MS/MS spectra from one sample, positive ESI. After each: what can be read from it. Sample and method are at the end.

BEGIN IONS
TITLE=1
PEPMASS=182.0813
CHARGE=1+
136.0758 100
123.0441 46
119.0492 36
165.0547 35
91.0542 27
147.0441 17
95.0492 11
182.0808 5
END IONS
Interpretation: Composition C9H12NO3+; not identified further. Estimated probability 1.00. Eluted at 18 s.
Peak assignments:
91.0542 C7H7+ loss of C2H5NO3
95.0492 C6H7O+ loss of C3H5NO2
119.0492 C8H7O+ loss of CH5NO2
123.0441 C7H7O2+ loss of C2H5NO
136.0758 C8H10NO+ loss of CH2O2
147.0441 C9H7O2+ loss of H2O + NH3
165.0547 C9H9O3+ loss of NH3
182.0808 C9H12NO3+ (precursor)

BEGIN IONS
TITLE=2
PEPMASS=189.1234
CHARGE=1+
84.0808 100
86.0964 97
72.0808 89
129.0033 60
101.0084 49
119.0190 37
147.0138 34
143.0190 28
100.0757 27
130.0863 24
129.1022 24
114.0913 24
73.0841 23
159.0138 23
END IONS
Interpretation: Composition C8H17N2O3+; not identified further. Estimated probability 0.99. Eluted at 23 s.
Candidates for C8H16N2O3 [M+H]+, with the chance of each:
N-alpha-acetyllysine, CC(=O)NC(CCCCN)C(=O)O 0.26
other 0.74
Peak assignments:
72.0808 C4H10N+
84.0808 C5H10N+
86.0964 C5H12N+
100.0757 C5H10NO+ loss of C3H7NO2
114.0913 C6H12NO+ loss of C2H5NO2
129.1022 C6H13N2O+ loss of C2H4O2
130.0863 C6H12NO2+ loss of C2H5NO

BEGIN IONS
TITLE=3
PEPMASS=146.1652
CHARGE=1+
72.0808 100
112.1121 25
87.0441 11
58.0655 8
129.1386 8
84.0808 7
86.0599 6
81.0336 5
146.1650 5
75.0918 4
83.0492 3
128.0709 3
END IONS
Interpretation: Best structure, with high confidence: spermidine, NCCCCNCCCN (C7H19N3, [M+H]+). Estimated probability 0.91. Eluted at 27 s.
Candidates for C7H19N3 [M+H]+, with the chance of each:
spermidine, NCCCCNCCCN 0.91
other 0.09
Peak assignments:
58.0655 C3H8N+ loss of C4H12N2
72.0808 C4H10N+ (*CCCCN)
129.1386 C7H17N2+ loss of NH3
146.1650 C7H20N3+ (precursor)

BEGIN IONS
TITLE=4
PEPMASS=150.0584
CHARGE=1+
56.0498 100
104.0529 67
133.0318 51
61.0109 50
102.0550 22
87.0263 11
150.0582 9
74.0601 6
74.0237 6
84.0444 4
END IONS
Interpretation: Putatively Methionine (C5H11NO2S, [M+H]+): CSCCC(N)C(=O)O. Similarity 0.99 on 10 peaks. Eluted at 19 s.
Peak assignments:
56.0498 C3H6N+ loss of C2H6O2S
61.0109 C2H5S+ loss of C3H7NO2
74.0237 C2H4NO2+ loss of C3H8S
74.0601 C3H8NO+ loss of C2H4OS
84.0444 C4H6NO+ loss of CH6OS
87.0263 C4H7S+ loss of CH5NO2
102.0550 C4H8NO2+ loss of CH4S
104.0529 C4H10NS+ loss of CH2O2
133.0318 C5H9O2S+ loss of NH3
150.0582 C5H12NO2S+ (precursor)

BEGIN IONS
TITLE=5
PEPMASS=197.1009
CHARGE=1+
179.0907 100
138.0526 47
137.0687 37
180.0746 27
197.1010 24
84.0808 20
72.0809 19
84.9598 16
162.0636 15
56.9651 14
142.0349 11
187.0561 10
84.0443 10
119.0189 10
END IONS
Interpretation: Formula C6H14N4O2, ion [M+Na]+. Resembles Arginine (N=C(N)NCCCC(N)C(=O)O) but not peak for peak; possibly an isomer. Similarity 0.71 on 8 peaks. Eluted at 20 s.
Peak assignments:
84.0808 C5H10N+
137.0687 C5H10N2NaO+ loss of CH4N2O
138.0526 C5H9NNaO2+ loss of CH5N3
179.0907 C6H12N4NaO+ loss of H2O
180.0746 C6H11N3NaO2+ loss of NH3
197.1010 C6H14N4NaO2+ (precursor)

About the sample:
Organism or sample type: Mus musculus
MS platform: Q Exactive
Sample metadata: time: 89 days post infection; material: colon contents; method: reverse phase C8, positive ESI, Q Exactive Plus, ddMS2; treatment: uninfected control
Dataset: Mice GIMap Large-Intestine Positive
Repository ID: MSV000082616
